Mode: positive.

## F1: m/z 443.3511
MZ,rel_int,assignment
399.325,100,C27H43O2+ loss of C2H4O
191.107,62,C12H15O2+
175.112,49,C12H15O+
287.201,49,C19H27O2+
285.184,44,C19H25O2+
173.096,36,C12H13O+
269.187,36,
443.352,34,precursor
133.101,29,C10H13+
425.339,26,C29H45O2+ loss of H2O
400.326,25,
147.118,22,
219.211,21,C16H27+
381.314,20,C27H41O+ loss of C2H6O2
201.129,19,
159.117,19,C12H15+
109.101,19,C8H13+
121.102,18,C9H13+
149.133,18,C11H17+
119.088,17,
135.116,17,C10H15+
145.101,17,C11H13+
163.113,16,
157.102,16,
273.187,16,
163.149,15,C12H19+
173.131,15,
137.134,15,
288.202,15,
161.098,15,
185.132,14,C14H17+
229.158,13,C16H21O+
107.086,13,C8H11+
215.143,13,C15H19O+
183.120,13,
131.084,13,
Which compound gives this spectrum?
Composition C29H47O3+; not identified further. Likely class: Steroids and steroid derivatives. It comes off at 5.7 min.

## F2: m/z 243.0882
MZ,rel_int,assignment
216.075,100,C11H10N3O2+ loss of HCN
172.087,85,C10H10N3+ loss of C2HNO2
243.088,53,precursor
198.067,51,C11H8N3O+ loss of CH3NO
217.081,27,
173.092,18,
145.076,18,C9H9N2+ loss of C3H2N2O2
170.068,17,
200.081,16,
199.069,13,
130.069,8,
103.058,6,
157.069,5,
190.095,5,
133.103,5,
130.005,5,
218.998,4,
215.101,4,
225.077,4,C12H9N4O+ loss of H2O
107.085,4,
218.093,4,
154.078,4,
181.096,4,
135.078,3,
97.065,3,
208.140,3,
95.086,3,
171.074,3,
117.059,3,
185.094,3,
215.139,3,
219.094,3,
171.051,3,
177.084,3,
143.055,3,
187.048,3,
Which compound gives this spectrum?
Level 2: lumichrome | C12H10N4O2 | [M+H]+ | Cc1cc2nc3[nH]c(=O)[nH]c(=O)c3nc2cc1C. It comes off at 3.3 min.

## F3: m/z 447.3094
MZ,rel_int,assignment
383.293,100,C26H39O2+ loss of CH2O2 + H2O
137.131,54,
135.116,43,
147.116,43,C11H15+
243.138,37,C16H19O2+
185.132,37,C14H17+
199.148,35,C15H19+
161.133,35,C12H17+
235.170,34,
175.149,34,C13H19+
197.132,33,C15H17+
133.102,32,
109.103,31,
373.311,30,C25H41O2+ loss of C2H2O3
149.135,30,
189.164,29,C14H21+
121.102,28,
173.133,28,C13H17+
217.121,28,C14H17O2+
119.085,27,C9H11+
245.153,27,C16H21O2+
207.138,26,C13H19O2+
217.160,26,
171.116,26,
213.161,26,
219.139,25,C14H19O2+
107.086,25,C8H11+
275.196,25,
215.142,24,C15H19O+
131.084,24,
175.111,24,C12H15O+
105.070,23,C8H9+
159.116,23,C12H15+
239.176,22,
233.155,22,
181.123,22,C11H17O2+
Best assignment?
Composition C27H43O5+; not identified further. It comes off at 5.2 min.

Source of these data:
Organism or sample type: Atta texana
Acquired on: maXis
Material: fungus garden
Method: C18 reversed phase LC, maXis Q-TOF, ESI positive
Extract: dichloromethane-methanol (2:1)
Setting: fungus garden layer C
Project: 3D Atta texana fungus garden deconstruction - raw data
Repository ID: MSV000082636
